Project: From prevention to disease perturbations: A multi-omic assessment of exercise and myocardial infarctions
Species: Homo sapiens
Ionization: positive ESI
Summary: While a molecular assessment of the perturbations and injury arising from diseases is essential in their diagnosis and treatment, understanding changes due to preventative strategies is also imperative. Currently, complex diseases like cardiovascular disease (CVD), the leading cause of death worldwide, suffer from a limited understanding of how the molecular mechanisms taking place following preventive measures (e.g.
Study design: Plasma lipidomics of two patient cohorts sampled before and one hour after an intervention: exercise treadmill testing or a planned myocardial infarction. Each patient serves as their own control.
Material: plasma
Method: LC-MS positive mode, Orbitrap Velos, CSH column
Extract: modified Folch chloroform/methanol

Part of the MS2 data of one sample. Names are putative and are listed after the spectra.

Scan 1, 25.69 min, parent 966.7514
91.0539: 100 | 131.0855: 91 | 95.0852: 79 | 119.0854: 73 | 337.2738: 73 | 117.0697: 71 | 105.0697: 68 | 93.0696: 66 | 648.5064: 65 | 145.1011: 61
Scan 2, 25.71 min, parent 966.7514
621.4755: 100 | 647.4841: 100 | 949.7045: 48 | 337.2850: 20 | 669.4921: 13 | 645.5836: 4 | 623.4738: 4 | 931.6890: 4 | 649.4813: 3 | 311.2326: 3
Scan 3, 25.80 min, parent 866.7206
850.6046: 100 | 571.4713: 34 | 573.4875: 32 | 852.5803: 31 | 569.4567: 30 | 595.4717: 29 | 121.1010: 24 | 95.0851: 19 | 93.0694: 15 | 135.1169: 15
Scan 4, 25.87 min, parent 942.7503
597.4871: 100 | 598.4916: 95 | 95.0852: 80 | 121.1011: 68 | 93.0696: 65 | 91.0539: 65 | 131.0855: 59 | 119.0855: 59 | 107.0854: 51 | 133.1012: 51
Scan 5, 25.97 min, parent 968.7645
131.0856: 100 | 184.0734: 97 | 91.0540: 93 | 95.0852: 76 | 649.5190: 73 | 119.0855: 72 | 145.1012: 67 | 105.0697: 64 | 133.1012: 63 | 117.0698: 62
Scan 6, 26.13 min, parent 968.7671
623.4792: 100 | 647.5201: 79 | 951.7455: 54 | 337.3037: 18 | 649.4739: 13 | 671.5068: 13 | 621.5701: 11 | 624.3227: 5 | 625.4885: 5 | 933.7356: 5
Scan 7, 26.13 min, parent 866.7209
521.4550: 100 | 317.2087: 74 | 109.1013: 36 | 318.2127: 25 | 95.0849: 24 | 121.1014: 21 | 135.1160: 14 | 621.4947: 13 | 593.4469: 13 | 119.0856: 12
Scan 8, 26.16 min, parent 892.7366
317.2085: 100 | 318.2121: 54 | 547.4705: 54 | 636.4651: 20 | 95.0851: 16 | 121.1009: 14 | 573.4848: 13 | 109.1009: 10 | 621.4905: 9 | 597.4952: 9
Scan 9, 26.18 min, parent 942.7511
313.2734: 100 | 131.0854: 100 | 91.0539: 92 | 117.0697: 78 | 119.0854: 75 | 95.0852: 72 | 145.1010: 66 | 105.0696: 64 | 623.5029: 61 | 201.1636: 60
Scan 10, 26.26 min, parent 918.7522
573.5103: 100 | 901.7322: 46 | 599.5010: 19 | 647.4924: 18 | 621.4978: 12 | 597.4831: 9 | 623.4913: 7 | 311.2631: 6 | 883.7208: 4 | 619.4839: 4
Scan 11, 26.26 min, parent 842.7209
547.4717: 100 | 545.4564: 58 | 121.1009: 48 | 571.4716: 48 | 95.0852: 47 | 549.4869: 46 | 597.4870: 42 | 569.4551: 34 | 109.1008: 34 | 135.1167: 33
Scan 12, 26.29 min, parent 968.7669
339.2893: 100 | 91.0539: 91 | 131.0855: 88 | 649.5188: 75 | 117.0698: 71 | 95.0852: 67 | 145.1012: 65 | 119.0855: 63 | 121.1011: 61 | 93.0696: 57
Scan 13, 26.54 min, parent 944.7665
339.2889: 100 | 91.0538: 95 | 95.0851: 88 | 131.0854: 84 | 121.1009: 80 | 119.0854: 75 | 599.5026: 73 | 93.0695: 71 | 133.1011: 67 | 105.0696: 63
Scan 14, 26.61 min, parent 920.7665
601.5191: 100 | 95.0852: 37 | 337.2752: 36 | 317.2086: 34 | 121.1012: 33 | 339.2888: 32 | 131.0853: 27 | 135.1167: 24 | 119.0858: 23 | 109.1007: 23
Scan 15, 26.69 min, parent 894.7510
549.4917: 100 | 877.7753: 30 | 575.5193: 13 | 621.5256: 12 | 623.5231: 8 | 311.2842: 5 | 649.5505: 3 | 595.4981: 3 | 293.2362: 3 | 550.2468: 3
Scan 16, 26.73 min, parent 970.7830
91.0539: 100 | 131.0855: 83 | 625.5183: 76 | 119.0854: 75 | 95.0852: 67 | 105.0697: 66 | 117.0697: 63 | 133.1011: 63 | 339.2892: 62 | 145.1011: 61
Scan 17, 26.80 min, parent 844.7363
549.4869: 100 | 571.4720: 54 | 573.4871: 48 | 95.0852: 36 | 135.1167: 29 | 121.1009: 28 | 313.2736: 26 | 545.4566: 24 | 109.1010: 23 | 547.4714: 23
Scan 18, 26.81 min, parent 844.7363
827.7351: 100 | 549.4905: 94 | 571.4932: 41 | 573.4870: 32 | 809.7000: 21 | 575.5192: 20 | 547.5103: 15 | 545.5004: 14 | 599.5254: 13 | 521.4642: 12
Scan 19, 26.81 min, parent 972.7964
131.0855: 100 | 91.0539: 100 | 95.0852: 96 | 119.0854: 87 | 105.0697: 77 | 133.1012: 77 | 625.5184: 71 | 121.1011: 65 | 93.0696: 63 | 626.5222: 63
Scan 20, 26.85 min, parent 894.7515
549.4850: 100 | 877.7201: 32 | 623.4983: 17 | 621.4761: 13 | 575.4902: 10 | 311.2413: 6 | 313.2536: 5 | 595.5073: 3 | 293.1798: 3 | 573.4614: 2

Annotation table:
1 (966.7514): Likely formula C63H96O6 ([M+NH4]+, ion C63H100NO6+).
2 (966.7514): Composition C63H100NO6+; not identified further.
3 (866.7206): [M+NH4]+ of TG 52:7, C55H92O6 (rule-based lipid annotation). Only the total of carbons and double bonds is known.
4 (942.7503): Level 3: TG 58:11 | C61H96O6 | [M+NH4]+.
5 (968.7645): Assigned ions: 649.5190 C43H69O4+, 131.0856 C10H11+, 95.0852 C7H11+, 91.0540 C7H7+. triacylglycerol; TG 60:12; C63H98O6; [M+NH4]+. Sum composition; the individual chains are not resolved.
6 (968.7671): Likely formula C63H98O6 ([M+NH4]+, ion C63H102NO6+). Class: Glycerolipids.
7 (866.7209): Best ion formula, uncertain: C55H96NO6+.
8 (892.7366): Main product ions: 573.4848 C37H65O4+, 547.4705 C35H63O4+, 121.1009 C9H13+, 109.1009 C8H13+, 95.0851 C7H11+. Lipid: TG 54:8 (C57H94O6, [M+NH4]+).
9 (942.7511): Likely formula C61H96O6 ([M+NH4]+, ion C61H100NO6+). Class: Glycerolipids.
10 (918.7522): Composition C59H100NO6+; not identified further. Class: Glycerolipids.
11 (842.7209): Assigned ions: 547.4717 C35H63O4+, 545.4564 C35H61O4+, 121.1009 C9H13+. Lipid: TG 50:5 (C53H92O6, [M+NH4]+).
12 (968.7669): Main product ions: 649.5188 C43H69O4+, 339.2893 C21H39O3+, 131.0855 C10H11+, 91.0539 C7H7+. Lipid: TG 60:12 (C63H98O6, [M+NH4]+).
13 (944.7665): Likely formula C61H98O6 ([M+NH4]+, ion C61H102NO6+). Class: Glycerolipids.
14 (920.7665): Composition C59H102NO6+; not identified further.
15 (894.7510): Composition C57H100NO6+; not identified further. Class: Glycerolipids.
16 (970.7830): Peaks explained: 625.5183 C41H69O4+, 131.0855 C10H11+, 119.0854 C9H11+, 91.0539 C7H7+. Likely formula C63H100O6 ([M+NH4]+, ion C63H104NO6+). Class: Glycerolipids.
17 (844.7363): triacylglycerol; TG 50:4; C53H94O6; [M+NH4]+. Only the total of carbons and double bonds is known.
18 (844.7363): Composition C53H98NO6+; not identified further. Class: Glycerolipids.
19 (972.7964): Best ion formula, uncertain: C63H106NO6+.
20 (894.7515): Likely formula C57H96O6 ([M+NH4]+, ion C57H100NO6+). Class: Glycerolipids.
